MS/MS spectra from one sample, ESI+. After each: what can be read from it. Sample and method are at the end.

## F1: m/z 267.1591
81.0700 17 (C6H9+), 93.0700 15 (C7H9+), 95.0856 20 (C7H11+), 97.0649 16 (C6H9O+), 99.0441 21 (C5H7O2+), 101.0598 17 (C5H9O2+), 107.0856 18 (C8H11+), 121.1014 16 (C9H13+), 123.0806 17 (C8H11O+), 125.0600 18 (C7H9O2+), 165.0911 36 (C10H13O2+), 181.1225 34 (C11H17O2+), 183.1019 100 (C10H15O3+), 189.1279 15 (C13H17O+), 191.1070 24 (C12H15O2+), 231.1381 16 (C15H19O2+), 249.1488 19 (C15H21O3+), 267.1584 15 (C15H23O4+ (precursor))
ID: The ion is C15H23O4+. Confidence 1.00. Elutes at 3.6 min.

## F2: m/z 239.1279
59.0496 3, 95.0491 1, 105.0336 100 (C7H5O+), 106.0369 8, 163.0753 78 (C10H11O2+), 164.0788 10
ID: C13H19O4+; most likely C13H18O4 as [M+H]+. No structure assigned. Confidence 0.99. Elutes at 3.7 min.
Structure candidates for C13H18O4 [M+H]+, most likely first: 1-(2-hydroxypropoxy)propan-2-yl benzoate, CC(O)COCC(C)OC(=O)c1ccccc1 30% | 3-(3-hydroxypropoxy)propyl benzoate, O=C(OCCCOCCCO)c1ccccc1 12% | 2-(2-hydroxypropoxy)propyl benzoate, CC(O)COC(C)COC(=O)c1ccccc1 6% | 1-(1-hydroxypropan-2-yloxy)propan-2-yl benzoate, CC(CO)OCC(C)OC(=O)c1ccccc1 6% | 2-(1-hydroxypropan-2-yloxy)propyl benzoate, CC(CO)OC(C)COC(=O)c1ccccc1 3% | something else 43%

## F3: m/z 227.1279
67.0546 8 (C5H7+), 79.0544 12 (C6H7+), 81.0700 12 (C6H9+), 83.0857 9 (C6H11+), 93.0699 23 (C7H9+), 95.0856 31 (C7H11+), 107.0856 21 (C8H11+), 109.1013 9 (C8H13+), 119.0858 11 (C9H11+), 121.1014 17 (C9H13+), 135.1171 69 (C10H15+), 136.1205 8, 145.1014 34 (C11H13+), 163.1117 100 (C11H15O+), 164.1152 13, 181.1225 19 (C11H17O2+), 209.1175 14 (C12H17O3+), 227.1278 99 (C12H19O4+ (precursor))
ID: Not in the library, but it fragments like Dodecanedioic acid (O=C(O)CCCCCCCCCCC(=O)O) offset by -4.0313 = -H4. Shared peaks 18, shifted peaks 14. That gives C12H18O4 ([M+H]+). The link is tentative. Elutes at 3.6 min.

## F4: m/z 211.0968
71.0495 12 (C4H7O+), 81.0700 8 (C6H9+), 93.0700 9 (C7H9+), 95.0856 11 (C7H11+), 99.0441 32 (C5H7O2+), 105.0336 58 (C7H5O+), 105.0700 6 (C8H9+), 107.0856 12 (C8H11+), 119.0858 12 (C9H11+), 125.0964 23 (C8H13O+), 127.1121 6 (C8H15O+), 133.1015 21 (C10H13+), 135.1171 32, 141.0914 7 (C8H13O2+), 147.1172 6, 149.0599 100 (C9H9O2+), 150.0633 12, 175.1485 18
ID: C11H15O4+; most likely C11H14O4 as [M+H]+. No structure assigned. Confidence 0.97. Elutes at 3.6 min.
Structure candidates for C11H14O4 [M+H]+, most likely first: 2-(2-Hydroxyethoxy)ethyl benzoate, O=C(OCCOCCO)c1ccccc1 20% | something else 80%

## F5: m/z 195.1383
55.0547 30 (C4H7+), 67.0546 37 (C5H7+), 81.0700 95 (C6H9+), 83.0493 40 (C5H7O+), 85.0649 90 (C5H9O+), 89.0598 100, 93.0699 66 (C7H9+), 95.0856 48 (C7H11+), 101.0599 82 (C5H9O2+), 107.0857 64 (C8H11+), 111.0805 33 (C7H11O+), 122.0966 31, 133.1016 37 (C10H13+), 135.1171 47 (C10H15+), 149.1327 34 (C11H17+), 150.0916 43, 151.1120 53 (C10H15O+), 159.1168 52 (C12H15+)
ID: The ion is C12H19O2+. Confidence 1.00. Elutes at 3.5 min.

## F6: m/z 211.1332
55.0547 11 (C4H7+), 85.0649 44 (C5H9O+), 93.0699 12 (C7H9+), 99.0441 55 (C5H7O2+), 101.0598 18 (C5H9O2+), 105.0336 61 (C7H5O+), 105.0700 14 (C8H9+), 113.0598 24 (C6H9O2+), 125.0964 24 (C8H13O+), 133.1015 38 (C10H13+), 135.1171 19 (C10H15+), 147.1170 13 (C11H15+), 149.0599 100 (C9H9O2+), 150.0632 13, 165.0547 45, 175.1120 17 (C12H15O+), 175.1483 12, 193.1228 14 (C12H17O2+)
ID: The ion is C12H19O3+. Confidence 1.00. Elutes at 3.8 min.

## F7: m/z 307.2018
55.0547 2, 83.0857 4, 122.0967 33 (C8H12N+), 123.1000 3, 126.0916 7 (C7H12NO+), 164.1072 11 (C10H14NO+), 165.1105 1, 182.1180 100 (C10H16NO2+), 183.1214 12, 247.1806 18 (C15H23N2O+), 248.1842 3, 289.1913 2, 307.2018 11 (C17H27N2O3+ (precursor))
ID: Best ion formula, uncertain: C17H27N2O3+. Confidence 0.51. Elutes at 3.7 min.

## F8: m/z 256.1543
59.0496 5 (C3H7O+), 105.0336 46 (C7H5O+), 106.0369 4, 163.0753 100 (C10H11O2+), 164.0788 13, 167.0856 26 (C13H11+), 168.0889 4, 239.1278 1
ID: The ion is C13H22NO4+. Confidence 1.00. Elutes at 3.8 min.

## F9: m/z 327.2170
71.0495 48 (C4H7O+), 81.0701 35 (C6H9+), 95.0856 44 (C7H11+), 99.0442 36 (C5H7O2+), 107.0857 63 (C8H11+), 109.0650 39 (C7H9O+), 109.1013 61 (C8H13+), 123.0807 67 (C8H11O+), 125.0964 67 (C8H13O+), 127.0756 49 (C7H11O2+), 127.1120 100 (C8H15O+), 149.0963 43 (C10H13O+), 151.1119 49 (C10H15O+), 155.1069 35 (C9H15O2+), 202.0844 65, 209.1539 89 (C13H21O2+), 227.1644 52 (C13H23O3+), 291.1956 83 (C18H27O3+)
ID: The ion is C18H31O5+. Confidence 0.93. Elutes at 3.5 min.

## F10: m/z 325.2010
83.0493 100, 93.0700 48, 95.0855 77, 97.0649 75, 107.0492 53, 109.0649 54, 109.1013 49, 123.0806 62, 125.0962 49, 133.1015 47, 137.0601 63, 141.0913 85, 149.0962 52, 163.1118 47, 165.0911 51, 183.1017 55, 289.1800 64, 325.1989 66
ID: Unknown. Elutes at 3.6 min.

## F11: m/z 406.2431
81.0700 12 (C6H9+), 93.0699 8 (C7H9+), 95.0855 15 (C7H11+), 107.0857 11 (C8H11+), 121.0651 14 (C8H9O+), 135.0808 12 (C9H11O+), 167.1433 12 (C11H19O+), 173.1328 22 (C13H17+), 183.1172 10 (C14H15+), 191.1434 15 (C13H19O+), 201.1279 19 (C14H17O+), 209.1539 20 (C13H21O2+), 219.1380 35 (C14H19O2+), 237.1486 58, 238.1520 10, 255.1591 100 (C14H23O4+), 256.1626 16, 371.2061 8 (C19H31O7+)
ID: C19H36NO8+; most likely C19H32O8 as [M+NH4]+. No structure assigned. Confidence 0.97. Elutes at 3.7 min.

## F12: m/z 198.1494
67.0546 2, 69.0338 2, 69.0702 1, 71.0495 3 (C4H7O+), 85.0285 5 (C4H5O2+), 86.0601 64 (C4H8NO+), 87.0635 3, 95.0856 7 (C7H11+), 98.0601 12 (C5H8NO+), 100.0758 4 (C5H10NO+), 124.0760 1, 127.0394 1, 128.0709 1, 128.9512 1, 145.0498 1, 158.0032 1, 180.1386 2, 198.1494 100 (C11H20NO2+ (precursor))
ID: The ion is C11H20NO2+. Confidence 0.99. Elutes at 3.5 min.

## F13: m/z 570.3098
70.0655 77 (C4H8N+), 121.0650 45 (C8H9O+), 161.0962 23 (C11H13O+), 161.1325 96 (C12H17+), 165.0912 17 (C10H13O2+), 255.2108 77 (C19H27+), 256.2142 16, 273.2216 21 (C19H29O+), 353.1783 63 (C19H29O4S+), 365.2839 20 (C26H37O+), 394.3106 34 (C27H40NO+), 412.3212 100 (C27H42NO2+), 413.3247 27, 430.3318 46 (C27H44NO3+), 463.2514 24 (C26H39O5S+), 510.2898 72 (C27H44NO6S+), 511.2933 28, 570.3099 44 (C29H48NO8S+ (precursor))
ID: C29H48NO8S+; most likely C29H47NO8S as [M+H]+. No structure assigned. Confidence 0.94. Elutes at 3.5 min.

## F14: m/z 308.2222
93.0700 4 (C7H9+), 95.0856 4 (C7H11+), 99.0441 6 (C5H7O2+), 107.0857 6 (C8H11+), 109.0651 4 (C7H9O+), 119.0858 4 (C9H11+), 121.1014 4 (C9H13+), 123.0807 5 (C8H11O+), 125.0964 6 (C8H13O+), 127.1120 5 (C8H15O+), 135.0809 3 (C9H11O+), 149.0964 4 (C10H13O+), 163.1119 4 (C11H15O+), 209.1537 4 (C13H21O2+), 273.1850 7 (C18H25O2+), 290.2115 19 (C18H28NO2+), 291.1955 11 (C18H27O3+), 308.2222 100 (C18H30NO3+ (precursor))
ID: The ion is C18H30NO3+. Confidence 1.00. Elutes at 3.5 min.

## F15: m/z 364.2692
67.0546 64 (C5H7+), 81.0701 58 (C6H9+), 83.0493 34 (C5H7O+), 93.0700 57 (C7H9+), 95.0856 79 (C7H11+), 107.0857 40 (C8H11+), 109.1013 52 (C8H13+), 121.1013 35 (C9H13+), 125.0964 37 (C8H13O+), 133.1014 36 (C10H13+), 139.1121 61 (C9H15O+), 153.1276 54 (C10H17O+), 155.1068 47 (C9H15O2+), 159.1017 37 (C8H15O3+), 173.1174 45 (C9H17O3+), 185.1177 50 (C10H17O3+), 275.2006 81 (C18H27O2+), 293.2113 100 (C18H29O3+)
ID: C18H38NO6+; most likely C18H34O6 as [M+NH4]+. No structure assigned. Class: Fatty Acyls. Confidence 0.99. Elutes at 3.4 min.

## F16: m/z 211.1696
71.0494 23 (C4H7O+), 81.0700 13 (C6H9+), 83.0857 9 (C6H11+), 93.0699 20 (C7H9+), 95.0856 20 (C7H11+), 99.0441 78 (C5H7O2+), 105.0336 14, 107.0856 23 (C8H11+), 119.0858 25, 123.1170 9 (C9H15+), 133.1015 42 (C10H13+), 135.1171 100 (C10H15+), 136.1205 13, 141.0914 18 (C8H13O2+), 149.0599 22, 175.1484 54 (C13H19+), 176.1517 8, 193.1592 9 (C13H21O+)
ID: The ion is C13H23O2+. Confidence 1.00. Elutes at 3.7 min.

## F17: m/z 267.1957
69.0702 19 (C5H9+), 71.0495 19 (C4H7O+), 81.0701 22 (C6H9+), 93.0699 20 (C7H9+), 95.0856 37 (C7H11+), 97.0649 24 (C6H9O+), 105.0701 19 (C8H9+), 107.0857 26 (C8H11+), 109.1015 21 (C8H13+), 111.0806 37 (C7H11O+), 121.1015 33 (C9H13+), 123.0807 22 (C8H11O+), 127.1120 100 (C8H15O+), 139.1121 78 (C9H15O+), 155.1068 79 (C9H15O2+), 163.1116 26 (C11H15O+), 165.1274 19 (C11H17O+), 181.1227 31 (C11H17O2+)
ID: The ion is C16H27O3+. Confidence 0.99. Elutes at 3.7 min.

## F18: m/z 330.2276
95.0855 8 (C7H11+), 109.1013 13 (C8H13+), 125.0600 10 (C7H9O2+), 127.1121 10 (C8H15O+), 144.1385 100, 145.1418 9, 191.1069 8, 197.1178 8 (C11H17O3+), 206.1178 19, 209.1175 97, 210.1209 14, 212.2012 22 (C13H26NO+), 277.1801 13 (C17H25O3+), 279.1590 9, 295.1905 66 (C17H27O4+), 295.2263 14, 296.1936 16, 297.1695 8
ID: The ion is C17H32NO5+. Confidence 0.96. Elutes at 3.6 min.

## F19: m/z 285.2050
81.0701 46 (C6H9+), 93.0700 53 (C7H9+), 95.0856 58 (C7H11+), 97.0648 57 (C6H9O+), 99.0441 41 (C5H7O2+), 107.0856 56 (C8H11+), 109.1014 44 (C8H13+), 111.0806 58 (C7H11O+), 119.0858 36 (C9H11+), 121.1014 52 (C9H13+), 127.1120 100 (C8H15O+), 139.1120 37 (C9H15O+), 155.1068 82 (C9H15O2+), 163.1118 52, 165.1275 65 (C11H17O+), 181.1225 59 (C11H17O2+), 249.1850 83 (C16H25O2+), 267.1956 64 (C16H27O3+)
ID: The ion is C16H29O4+. Another ion of the same compound would help confirm this. Confidence 0.91. Elutes at 3.7 min.

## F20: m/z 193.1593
71.0494 3, 81.0700 6 (C6H9+), 93.0699 18 (C7H9+), 95.0855 6 (C7H11+), 105.0700 6 (C8H9+), 107.0856 25 (C8H11+), 119.0858 18 (C9H11+), 123.0806 3, 123.1170 4 (C9H15+), 133.1015 35 (C10H13+), 134.1048 4, 135.1171 100 (C10H15+), 136.1205 12, 137.0965 5 (C9H13O+), 147.1171 4, 175.1484 37 (C13H19+), 176.1517 6, 193.1592 14 (C13H21O+ (precursor))
ID: The ion is C13H21O+. Confidence 1.00. Elutes at 3.7 min.

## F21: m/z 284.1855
81.0701 46 (C6H9+), 93.0699 49 (C7H9+), 95.0856 35 (C7H11+), 97.0649 35 (C6H9O+), 99.0441 53 (C5H7O2+), 101.0598 73 (C5H9O2+), 107.0857 35 (C8H11+), 119.0857 37 (C9H11+), 121.1014 100 (C9H13+), 129.0549 36 (C6H9O3+), 139.1121 36 (C9H15O+), 147.1171 36 (C11H15+), 171.1170 41 (C13H15+), 183.1020 39 (C10H15O3+), 191.1070 61 (C12H15O2+), 231.1382 44 (C15H19O2+), 249.1486 76 (C15H21O3+), 267.1592 57 (C15H23O4+)
ID: C15H26NO4+; most likely C15H22O4 as [M+NH4]+. No structure assigned. Confidence 0.96. Elutes at 3.6 min.

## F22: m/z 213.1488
67.0546 63 (C5H7+), 69.0702 23 (C5H9+), 79.0544 24 (C6H7+), 81.0700 100 (C6H9+), 83.0856 27 (C6H11+), 91.0542 17 (C7H7+), 93.0699 60 (C7H9+), 95.0855 34 (C7H11+), 97.0649 15 (C6H9O+), 107.0856 34 (C8H11+), 117.0700 14 (C9H9+), 121.1014 20 (C9H13+), 131.0859 14 (C10H11+), 133.1015 26 (C10H13+), 135.1171 29 (C10H15+), 149.1326 45 (C11H17+), 159.1168 26 (C12H15+), 195.1385 12 (C12H19O2+)
ID: The ion is C12H21O3+. Confidence 1.00. Elutes at 3.8 min.

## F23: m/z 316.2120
81.0701 18 (C6H9+), 93.0699 23 (C7H9+), 95.0857 14 (C7H11+), 99.0442 27 (C5H7O2+), 107.0493 23 (C7H7O+), 107.0856 14 (C8H11+), 109.1013 16 (C8H13+), 121.1013 14 (C9H13+), 127.1121 21 (C8H15O+), 133.1016 16 (C10H13+), 137.0601 100 (C8H9O2+), 155.1069 18 (C9H15O2+), 177.0913 51, 245.1537 19 (C16H21O2+), 247.1693 18, 256.1365 29, 263.1649 20 (C16H23O3+), 281.1755 26 (C16H25O4+)
ID: C16H30NO5+; most likely C16H26O5 as [M+NH4]+. No structure assigned. Confidence 0.97. Elutes at 3.6 min.

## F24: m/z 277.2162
81.0701 37 (C6H9+), 85.0648 26 (C5H9O+), 93.0700 60 (C7H9+), 95.0856 76 (C7H11+), 99.0442 27 (C5H7O2+), 107.0857 60 (C8H11+), 109.0650 23 (C7H9O+), 109.1014 39 (C8H13+), 119.0858 32 (C9H11+), 121.1015 64 (C9H13+), 125.0963 24 (C8H13O+), 133.1015 45 (C10H13+), 135.1170 30 (C10H15+), 145.1016 23 (C11H13+), 149.1327 100 (C11H17+), 157.0497 34, 201.1643 32 (C15H21+), 277.2166 30 (C18H29O2+ (precursor))
ID: The ion is best explained as C18H29O2+. Elutes at 3.7 min.

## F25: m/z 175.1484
55.0547 3 (C4H7+), 69.0702 7 (C5H9+), 81.0701 15 (C6H9+), 83.0857 3, 91.0543 3 (C7H7+), 93.0699 5 (C7H9+), 95.0856 13 (C7H11+), 105.0700 20 (C8H9+), 107.0857 7 (C8H11+), 119.0858 56 (C9H11+), 120.0891 5, 131.0859 2, 133.1015 71 (C10H13+), 134.1048 7, 146.1093 1, 147.1172 11 (C11H15+), 160.1248 1, 175.1484 100 (C13H19+ (precursor))
ID: The ion is C13H19+. Confidence 1.00. Elutes at 3.7 min.
Structure candidates for C13H20O [M+H-H2O]+, most likely first: 2,5,5-trimethyl-1,3,6,7-tetrahydronaphthalen-2-ol, CC1(O)CC=C2C(=CCCC2(C)C)C1 12% | CC1=CC2=CC(O)CC(C)(C)C2CC1 (in silico) 3% | something else 85%

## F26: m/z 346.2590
59.0496 46 (C3H7O+), 93.0699 17 (C7H9+), 107.0857 31 (C8H11+), 109.1013 19 (C8H13+), 123.0807 23 (C8H11O+), 125.0964 59 (C8H13O+), 127.1120 40 (C8H15O+), 151.1119 18 (C10H15O+), 154.1592 57 (C10H20N+), 155.1068 36 (C9H15O2+), 175.1485 25 (C13H19+), 189.1278 19 (C13H17O+), 193.1593 49, 211.1696 66 (C13H23O2+), 275.2006 47 (C18H27O2+), 293.2112 66 (C18H29O3+), 311.2217 100 (C18H31O4+), 312.2251 21
ID: The ion is C18H36NO5+. Confidence 0.99. Elutes at 3.6 min.

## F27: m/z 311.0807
68.0498 2, 92.0495 21 (C6H6N+), 108.0445 36 (C6H6NO+), 109.0479 2, 110.0602 2 (C6H8NO+), 127.0505 3 (C5H7N2O2+), 154.0612 3 (C6H8N3O2+), 155.0691 5, 156.0115 69 (C6H6NO2S+), 156.0768 79 (C6H10N3O2+), 157.0149 5, 157.0800 5, 173.0586 3, 218.0231 12 (C6H8N3O4S+), 230.0799 3, 245.1034 19 (C12H13N4O2+), 246.1072 3, 311.0809 100 (C12H15N4O4S+ (precursor))
ID: [M+H]+ of Sulfadimethoxine (C12H14N4O4S); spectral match. COc1cc(NS(=O)(=O)c2ccc(N)cc2)nc(OC)n1 Ambiguous: Sulfadoxine (COc1ncnc(NS(=O)(=O)c2ccc(N)cc2)c1OC) fits too. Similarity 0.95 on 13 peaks. Elutes at 3.4 min.

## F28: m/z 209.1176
67.0546 17 (C5H7+), 79.0544 28 (C6H7+), 81.0700 26 (C6H9+), 93.0699 49 (C7H9+), 95.0855 55 (C7H11+), 99.0441 19 (C5H7O2+), 99.0805 17 (C6H11O+), 105.0336 50 (C7H5O+), 105.0700 13 (C8H9+), 107.0492 13 (C7H7O+), 107.0856 44 (C8H11+), 119.0858 19 (C9H11+), 121.1013 19 (C9H13+), 133.1014 17 (C10H13+), 135.1171 60 (C10H15+), 145.1014 38 (C11H13+), 149.0599 100 (C9H9O2+), 163.1117 49 (C11H15O+)
ID: The ion is C12H17O3+. Confidence 1.00. Elutes at 3.6 min.

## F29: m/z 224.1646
71.0494 15 (C4H7O+), 81.0700 15 (C6H9+), 93.0700 14 (C7H9+), 95.0855 18 (C7H11+), 97.1012 13 (C7H13+), 107.0857 36 (C8H11+), 113.9639 27, 121.1014 20 (C9H13+), 125.0964 55 (C8H13O+), 134.0968 100 (C9H12N+), 141.9589 32, 143.1070 79 (C8H15O2+), 149.0964 16 (C10H13O+), 159.9694 14, 180.1385 21 (C11H18NO+), 188.1438 16 (C13H18N+), 206.1542 28 (C13H20NO+), 207.1383 26 (C13H19O2+)
ID: The ion is C13H22NO2+. Confidence 1.00. Elutes at 3.9 min.

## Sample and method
Source: Homo sapiens
Acquired on: Q Exactive
Study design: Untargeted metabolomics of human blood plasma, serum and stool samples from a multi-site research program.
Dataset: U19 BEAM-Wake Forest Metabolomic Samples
